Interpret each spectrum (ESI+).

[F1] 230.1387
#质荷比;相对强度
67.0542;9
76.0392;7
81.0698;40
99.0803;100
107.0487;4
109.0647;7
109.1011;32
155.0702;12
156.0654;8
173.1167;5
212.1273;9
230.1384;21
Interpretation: Ion formula C11H20NO4+; adduct and structure open. It comes off at 4.4 min.
Fragment ions: 67.0542 = C5H7+; 76.0392 = C2H6NO2+; 81.0698 = C6H9+; 99.0803 = C6H11O+; 109.0647 = C7H9O+; 109.1011 = C8H13+; 155.0702 = C8H11O3+ (C3H9NO lost); 156.0654 = C7H10NO3+ (C4H10O lost); 173.1167 = C9H17O3+ (C2H3NO lost); 212.1273 = C11H18NO3+ (H2O lost); 230.1384 = C11H20NO4+ (precursor)

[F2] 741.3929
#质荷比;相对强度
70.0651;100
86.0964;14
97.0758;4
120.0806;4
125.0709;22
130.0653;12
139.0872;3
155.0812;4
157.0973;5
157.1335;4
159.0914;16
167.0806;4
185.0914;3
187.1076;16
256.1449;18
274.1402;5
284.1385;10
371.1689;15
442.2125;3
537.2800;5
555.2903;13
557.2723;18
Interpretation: Ion C36H53N8O9+, likely [M+H]+ of C36H52N8O9; structure open. Likely class: Polypeptides. It comes off at 4.5 min.
Fragment ions: 70.0651 = C4H8N+; 86.0964 = C5H12N+; 125.0709 = C6H9N2O+; 130.0653 = C9H8N+; 157.0973 = C7H13N2O2+; 157.1335 = C8H17N2O+; 159.0914 = C10H11N2+; 167.0806 = C8H11N2O2+; 187.1076 = C8H15N2O3+; 256.1449 = C15H18N3O+; 284.1385 = C16H18N3O2+; 371.1689 = C18H27O8+; 555.2903 = C28H39N6O6+

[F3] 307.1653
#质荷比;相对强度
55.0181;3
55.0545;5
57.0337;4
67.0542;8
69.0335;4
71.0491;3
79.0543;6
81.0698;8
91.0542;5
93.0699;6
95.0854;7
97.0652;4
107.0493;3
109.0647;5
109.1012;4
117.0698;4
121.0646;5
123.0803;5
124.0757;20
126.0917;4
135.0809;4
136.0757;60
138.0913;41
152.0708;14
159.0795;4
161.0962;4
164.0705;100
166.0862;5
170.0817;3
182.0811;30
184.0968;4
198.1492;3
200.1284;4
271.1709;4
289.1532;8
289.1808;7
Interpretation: Ion formula probably C16H23N2O4+. It comes off at 4.5 min.
Fragment ions: 55.0545 = C4H7+; 67.0542 = C5H7+; 79.0543 = C6H7+; 81.0698 = C6H9+; 91.0542 = C7H7+; 93.0699 = C7H9+; 95.0854 = C7H11+; 97.0652 = C6H9O+; 109.0647 = C7H9O+; 109.1012 = C8H13+; 117.0698 = C9H9+; 121.0646 = C8H9O+; 123.0803 = C8H11O+; 124.0757 = C7H10NO+; 126.0917 = C7H12NO+; 136.0757 = C8H10NO+; 138.0913 = C8H12NO+; 152.0708 = C8H10NO2+; 159.0795 = C11H11O+; 164.0705 = C9H10NO2+; 166.0862 = C9H12NO2+; 182.0811 = C9H12NO3+

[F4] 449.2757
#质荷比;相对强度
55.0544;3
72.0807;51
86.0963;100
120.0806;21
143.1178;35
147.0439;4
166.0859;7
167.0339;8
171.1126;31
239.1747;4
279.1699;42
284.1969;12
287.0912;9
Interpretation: Ion C23H37N4O5+, likely [M+H]+ of C23H36N4O5; structure open. Likely class: Polypeptides. It comes off at 4.6 min.
Fragment ions: 72.0807 = C4H10N+; 86.0963 = C5H12N+; 120.0806 = C8H10N+; 143.1178 = C7H15N2O+; 147.0439 = C9H7O2+; 166.0859 = C9H12NO2+; 167.0339 = C8H7O4+; 171.1126 = C8H15N2O2+; 239.1747 = C13H23N2O2+; 279.1699 = C15H23N2O3+; 284.1969 = C14H26N3O3+

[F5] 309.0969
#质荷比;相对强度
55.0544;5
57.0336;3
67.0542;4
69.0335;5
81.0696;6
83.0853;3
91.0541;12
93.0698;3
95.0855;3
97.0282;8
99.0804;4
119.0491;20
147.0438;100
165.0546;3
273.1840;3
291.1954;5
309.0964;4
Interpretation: Ion formula C15H17O7+; adduct and structure open. It comes off at 4.6 min.
Fragment ions: 55.0544 = C4H7+; 69.0335 = C4H5O+; 81.0696 = C6H9+; 91.0541 = C7H7+; 97.0282 = C5H5O2+; 119.0491 = C8H7O+; 147.0438 = C9H7O2+; 309.0964 = C15H17O7+ (precursor)

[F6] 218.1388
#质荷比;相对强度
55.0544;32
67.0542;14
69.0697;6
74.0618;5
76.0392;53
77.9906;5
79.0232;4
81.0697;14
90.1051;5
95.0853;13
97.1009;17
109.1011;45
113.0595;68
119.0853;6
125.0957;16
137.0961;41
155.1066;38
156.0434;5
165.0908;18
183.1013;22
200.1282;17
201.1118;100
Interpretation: Ion formula C10H20NO4+; adduct and structure open. It comes off at 4.6 min.
Fragment ions: 55.0544 = C4H7+; 67.0542 = C5H7+; 69.0697 = C5H9+; 81.0697 = C6H9+; 95.0853 = C7H11+; 97.1009 = C7H13+; 109.1011 = C8H13+; 113.0595 = C6H9O2+; 119.0853 = C9H11+ (CH9NO4 lost); 125.0957 = C8H13O+ (C2H7NO3 lost); 137.0961 = C9H13O+ (CH7NO3 lost); 155.1066 = C9H15O2+ (CH5NO2 lost); 165.0908 = C10H13O2+ (2 H2O + NH3 lost); 183.1013 = C10H15O3+ (H2O + NH3 lost); 200.1282 = C10H18NO3+ (H2O lost); 201.1118 = C10H17O4+ (NH3 lost)

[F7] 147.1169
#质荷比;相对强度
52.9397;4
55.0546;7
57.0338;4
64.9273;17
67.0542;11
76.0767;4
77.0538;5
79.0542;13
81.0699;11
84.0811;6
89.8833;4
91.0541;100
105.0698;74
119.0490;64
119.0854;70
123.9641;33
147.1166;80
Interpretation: Ion formula C11H15+; adduct and structure open. It comes off at 4.6 min.
Fragment ions: 55.0546 = C4H7+ (C7H8 lost); 67.0542 = C5H7+ (C6H8 lost); 79.0542 = C6H7+ (C5H8 lost); 81.0699 = C6H9+ (C5H6 lost); 91.0541 = C7H7+ (C4H8 lost); 105.0698 = C8H9+ (C3H6 lost); 119.0854 = C9H11+ (C2H4 lost); 147.1166 = C11H15+ (precursor)

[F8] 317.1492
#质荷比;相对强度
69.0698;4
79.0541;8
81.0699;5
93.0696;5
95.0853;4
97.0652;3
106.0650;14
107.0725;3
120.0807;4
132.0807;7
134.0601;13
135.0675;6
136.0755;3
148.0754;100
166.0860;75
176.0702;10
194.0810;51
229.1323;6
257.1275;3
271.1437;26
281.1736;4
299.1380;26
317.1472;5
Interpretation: Ion formula C17H21N2O4+; adduct and structure open. It comes off at 4.8 min.
Fragment ions: 69.0698 = C5H9+; 79.0541 = C6H7+; 81.0699 = C6H9+; 93.0696 = C7H9+; 106.0650 = C7H8N+; 132.0807 = C9H10N+; 134.0601 = C8H8NO+; 148.0754 = C9H10NO+; 166.0860 = C9H12NO2+; 176.0702 = C10H10NO2+; 194.0810 = C10H12NO3+; 229.1323 = C14H17N2O+ (C3H4O3 lost); 271.1437 = C16H19N2O2+ (CH2O2 lost); 299.1380 = C17H19N2O3+ (H2O lost); 317.1472 = C17H21N2O4+ (precursor)

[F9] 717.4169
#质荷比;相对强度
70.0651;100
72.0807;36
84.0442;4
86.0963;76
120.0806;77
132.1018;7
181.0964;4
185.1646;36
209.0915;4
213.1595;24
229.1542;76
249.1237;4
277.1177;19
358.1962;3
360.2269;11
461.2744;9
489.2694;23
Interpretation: Ion C36H57N6O9+, likely [M+H]+ of C36H56N6O9; structure open. It comes off at 4.8 min.
Fragment ions: 70.0651 = C4H8N+; 72.0807 = C4H10N+; 86.0963 = C5H12N+; 120.0806 = C8H10N+; 132.1018 = C6H14NO2+; 181.0964 = C9H13N2O2+; 185.1646 = C10H21N2O+; 213.1595 = C11H21N2O2+; 229.1542 = C11H21N2O3+; 249.1237 = C13H17N2O3+; 277.1177 = C14H17N2O4+; 360.2269 = C20H30N3O3+; 489.2694 = C25H37N4O6+

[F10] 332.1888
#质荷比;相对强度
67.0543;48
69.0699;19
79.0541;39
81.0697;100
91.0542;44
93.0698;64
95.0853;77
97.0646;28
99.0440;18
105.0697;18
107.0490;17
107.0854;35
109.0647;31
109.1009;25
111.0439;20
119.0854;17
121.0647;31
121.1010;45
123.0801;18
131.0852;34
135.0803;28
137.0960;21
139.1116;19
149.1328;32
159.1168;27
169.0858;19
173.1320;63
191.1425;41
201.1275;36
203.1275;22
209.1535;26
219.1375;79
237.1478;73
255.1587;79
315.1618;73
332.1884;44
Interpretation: Ion formula C16H30NO4S+; adduct and structure open. It comes off at 4.9 min.
Fragment ions: 67.0543 = C5H7+; 69.0699 = C5H9+; 79.0541 = C6H7+; 81.0697 = C6H9+; 91.0542 = C7H7+; 93.0698 = C7H9+; 95.0853 = C7H11+; 97.0646 = C6H9O+; 99.0440 = C5H7O2+; 105.0697 = C8H9+; 107.0490 = C7H7O+; 107.0854 = C8H11+; 109.0647 = C7H9O+; 109.1009 = C8H13+; 111.0439 = C6H7O2+; 119.0854 = C9H11+; 121.0647 = C8H9O+; 121.1010 = C9H13+; 123.0801 = C8H11O+; 131.0852 = C10H11+; 135.0803 = C9H11O+; 137.0960 = C9H13O+; 139.1116 = C9H15O+; 149.1328 = C11H17+; 159.1168 = C12H15+; 169.0858 = C9H13O3+; 173.1320 = C13H17+; 191.1425 = C13H19O+; 201.1275 = C14H17O+; 203.1275 = C10H19O4+; 209.1535 = C13H21O2+; 219.1375 = C14H19O2+; 237.1478 = C14H21O3+ (C2H9NOS lost); 255.1587 = C14H23O4+ (C2H7NS lost); 315.1618 = C16H27O4S+ (NH3 lost); 332.1884 = C16H30NO4S+ (precursor)

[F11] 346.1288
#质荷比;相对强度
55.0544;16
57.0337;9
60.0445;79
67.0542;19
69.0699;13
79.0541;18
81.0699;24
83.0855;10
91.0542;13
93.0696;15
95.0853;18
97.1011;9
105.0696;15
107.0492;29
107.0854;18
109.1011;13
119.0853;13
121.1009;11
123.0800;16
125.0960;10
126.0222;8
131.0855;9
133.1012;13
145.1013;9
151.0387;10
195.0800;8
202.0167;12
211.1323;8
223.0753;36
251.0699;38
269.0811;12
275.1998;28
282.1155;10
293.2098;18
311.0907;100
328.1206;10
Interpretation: Best formula C18H19NO6 as [M+H]+; not identified further. It comes off at 4.9 min.
Fragment ions: 55.0544 = C4H7+; 57.0337 = C3H5O+; 60.0445 = C2H6NO+; 67.0542 = C5H7+; 69.0699 = C5H9+; 79.0541 = C6H7+; 81.0699 = C6H9+; 83.0855 = C6H11+; 91.0542 = C7H7+; 93.0696 = C7H9+; 95.0853 = C7H11+; 97.1011 = C7H13+; 105.0696 = C8H9+; 107.0492 = C7H7O+; 107.0854 = C8H11+; 109.1011 = C8H13+; 119.0853 = C9H11+; 121.1009 = C9H13+; 123.0800 = C8H11O+; 125.0960 = C8H13O+; 131.0855 = C10H11+; 133.1012 = C10H13+; 145.1013 = C11H13+; 151.0387 = C8H7O3+; 195.0800 = C14H11O+; 223.0753 = C15H11O2+; 251.0699 = C16H11O3+ (C2H9NO3 lost); 269.0811 = C16H13O4+ (C2H7NO2 lost); 311.0907 = C18H15O5+ (H2O + NH3 lost)

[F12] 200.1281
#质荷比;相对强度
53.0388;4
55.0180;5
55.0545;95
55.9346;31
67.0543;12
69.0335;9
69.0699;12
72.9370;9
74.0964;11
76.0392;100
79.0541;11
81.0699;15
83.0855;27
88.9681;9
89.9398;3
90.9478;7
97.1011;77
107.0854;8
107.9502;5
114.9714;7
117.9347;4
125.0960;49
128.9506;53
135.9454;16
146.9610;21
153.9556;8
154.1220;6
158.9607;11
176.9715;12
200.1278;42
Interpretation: Ion formula C10H18NO3+; adduct and structure open. Likely class: Carboxylic acids and derivatives. It comes off at 5.1 min.
Fragment ions: 55.0180 = C3H3O+; 55.0545 = C4H7+; 67.0543 = C5H7+; 69.0335 = C4H5O+; 69.0699 = C5H9+; 74.0964 = C4H12N+; 76.0392 = C2H6NO2+; 79.0541 = C6H7+; 81.0699 = C6H9+; 83.0855 = C6H11+; 97.1011 = C7H13+; 107.0854 = C8H11+ (C2H7NO3 lost); 125.0960 = C8H13O+ (C2H5NO2 lost); 154.1220 = C9H16NO+ (CH2O2 lost); 200.1278 = C10H18NO3+ (precursor)

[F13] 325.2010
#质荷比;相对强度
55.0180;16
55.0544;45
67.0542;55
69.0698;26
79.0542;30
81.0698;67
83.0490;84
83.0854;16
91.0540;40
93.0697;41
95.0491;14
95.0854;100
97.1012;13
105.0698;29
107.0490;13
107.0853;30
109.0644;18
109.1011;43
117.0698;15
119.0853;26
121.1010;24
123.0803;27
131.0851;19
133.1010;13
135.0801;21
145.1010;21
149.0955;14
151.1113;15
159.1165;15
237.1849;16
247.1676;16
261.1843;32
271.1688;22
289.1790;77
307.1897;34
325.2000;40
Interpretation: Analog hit: FA 18:2;O3 | [M+H-H2O]+ | delta +13.9793 | +O -H2. That gives C18H29O5+. Likely change: CH2 oxidized to a carbonyl. The link is tentative. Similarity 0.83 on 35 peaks. It comes off at 5.3 min.
Fragment ions: 55.0544 = C4H7+; 67.0542 = C5H7+; 69.0698 = C5H9+; 79.0542 = C6H7+; 81.0698 = C6H9+; 83.0490 = C5H7O+; 83.0854 = C6H11+; 91.0540 = C7H7+; 93.0697 = C7H9+; 95.0491 = C6H7O+; 95.0854 = C7H11+; 97.1012 = C7H13+; 105.0698 = C8H9+; 107.0490 = C7H7O+; 107.0853 = C8H11+; 109.0644 = C7H9O+; 109.1011 = C8H13+; 117.0698 = C9H9+; 119.0853 = C9H11+; 121.1010 = C9H13+; 123.0803 = C8H11O+; 131.0851 = C10H11+; 133.1010 = C10H13+; 135.0801 = C9H11O+; 145.1010 = C11H13+; 149.0955 = C10H13O+; 151.1113 = C10H15O+; 159.1165 = C12H15+; 271.1688 = C18H23O2+ (3 H2O lost); 289.1790 = C18H25O3+ (2 H2O lost); 307.1897 = C18H27O4+ (H2O lost); 325.2000 = C18H29O5+ (precursor)

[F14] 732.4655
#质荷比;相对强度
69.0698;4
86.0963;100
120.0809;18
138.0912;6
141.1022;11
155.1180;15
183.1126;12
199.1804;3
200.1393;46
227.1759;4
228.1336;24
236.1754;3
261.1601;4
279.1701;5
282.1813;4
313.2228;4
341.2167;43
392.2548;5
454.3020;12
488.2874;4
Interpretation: Ion C37H62N7O8+, likely [M+H]+ of C37H61N7O8; structure open. It comes off at 5.3 min.
Fragment ions: 86.0963 = C5H12N+; 120.0809 = C8H10N+; 138.0912 = C8H12NO+; 141.1022 = C7H13N2O+; 155.1180 = C8H15N2O+; 183.1126 = C9H15N2O2+; 200.1393 = C9H18N3O2+; 228.1336 = C10H18N3O3+; 261.1601 = C15H21N2O2+; 279.1701 = C15H23N2O3+; 454.3020 = C22H40N5O5+

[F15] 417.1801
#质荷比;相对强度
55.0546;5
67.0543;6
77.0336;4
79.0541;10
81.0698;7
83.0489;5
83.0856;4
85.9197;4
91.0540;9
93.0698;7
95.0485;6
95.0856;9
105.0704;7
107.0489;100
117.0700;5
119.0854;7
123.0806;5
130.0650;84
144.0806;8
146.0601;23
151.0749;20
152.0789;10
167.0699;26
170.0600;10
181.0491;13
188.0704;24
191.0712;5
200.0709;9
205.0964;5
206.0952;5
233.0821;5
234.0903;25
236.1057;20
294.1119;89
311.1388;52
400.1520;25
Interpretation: Ion C25H25N2O4+, likely [M+H]+ of C25H24N2O4; structure open. It comes off at 5.4 min.
Fragment ions: 55.0546 = C4H7+; 67.0543 = C5H7+; 79.0541 = C6H7+; 81.0698 = C6H9+; 83.0489 = C5H7O+; 83.0856 = C6H11+; 91.0540 = C7H7+; 93.0698 = C7H9+; 95.0485 = C6H7O+; 95.0856 = C7H11+; 105.0704 = C8H9+; 107.0489 = C7H7O+; 117.0700 = C9H9+; 119.0854 = C9H11+; 123.0806 = C8H11O+; 130.0650 = C9H8N+; 144.0806 = C10H10N+; 146.0601 = C9H8NO+; 151.0749 = C9H11O2+; 167.0699 = C9H11O3+; 170.0600 = C11H8NO+; 181.0491 = C9H9O4+; 188.0704 = C11H10NO2+; 200.0709 = C12H10NO2+; 205.0964 = C11H13N2O2+; 206.0952 = C15H12N+; 234.0903 = C16H12NO+; 294.1119 = C18H16NO3+; 311.1388 = C18H19N2O3+

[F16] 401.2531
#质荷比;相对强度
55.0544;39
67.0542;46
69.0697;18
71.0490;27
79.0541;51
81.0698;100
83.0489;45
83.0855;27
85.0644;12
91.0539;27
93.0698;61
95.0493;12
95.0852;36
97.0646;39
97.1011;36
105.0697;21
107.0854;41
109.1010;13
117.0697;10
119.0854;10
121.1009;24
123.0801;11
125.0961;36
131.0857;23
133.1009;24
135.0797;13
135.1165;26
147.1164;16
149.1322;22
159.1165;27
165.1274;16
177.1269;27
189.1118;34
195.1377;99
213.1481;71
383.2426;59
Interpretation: Ion formula C21H37O7+; adduct and structure open. It comes off at 5.4 min.
Fragment ions: 55.0544 = C4H7+; 67.0542 = C5H7+; 69.0697 = C5H9+; 71.0490 = C4H7O+; 79.0541 = C6H7+; 81.0698 = C6H9+; 83.0489 = C5H7O+; 83.0855 = C6H11+; 85.0644 = C5H9O+; 91.0539 = C7H7+; 93.0698 = C7H9+; 95.0493 = C6H7O+; 95.0852 = C7H11+; 97.0646 = C6H9O+; 97.1011 = C7H13+; 105.0697 = C8H9+; 107.0854 = C8H11+; 109.1010 = C8H13+; 117.0697 = C9H9+; 119.0854 = C9H11+; 121.1009 = C9H13+; 123.0801 = C8H11O+; 125.0961 = C8H13O+; 131.0857 = C10H11+; 133.1009 = C10H13+; 135.0797 = C9H11O+; 135.1165 = C10H15+; 147.1164 = C11H15+; 149.1322 = C11H17+; 159.1165 = C12H15+; 165.1274 = C11H17O+; 177.1269 = C12H17O+; 189.1118 = C9H17O4+; 195.1377 = C12H19O2+; 213.1481 = C12H21O3+; 383.2426 = C21H35O6+ (H2O lost)

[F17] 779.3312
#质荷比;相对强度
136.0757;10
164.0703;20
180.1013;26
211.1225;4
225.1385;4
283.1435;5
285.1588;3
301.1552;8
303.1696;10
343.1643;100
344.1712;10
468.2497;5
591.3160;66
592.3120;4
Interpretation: Not annotated. It comes off at 5.5 min.

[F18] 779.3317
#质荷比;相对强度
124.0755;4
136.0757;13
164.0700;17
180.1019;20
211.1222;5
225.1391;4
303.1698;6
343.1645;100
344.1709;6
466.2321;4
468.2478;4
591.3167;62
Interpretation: Not annotated. It comes off at 5.5 min.

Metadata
Organism or sample type: Mus musculus
Acquired on: Q Exactive
Data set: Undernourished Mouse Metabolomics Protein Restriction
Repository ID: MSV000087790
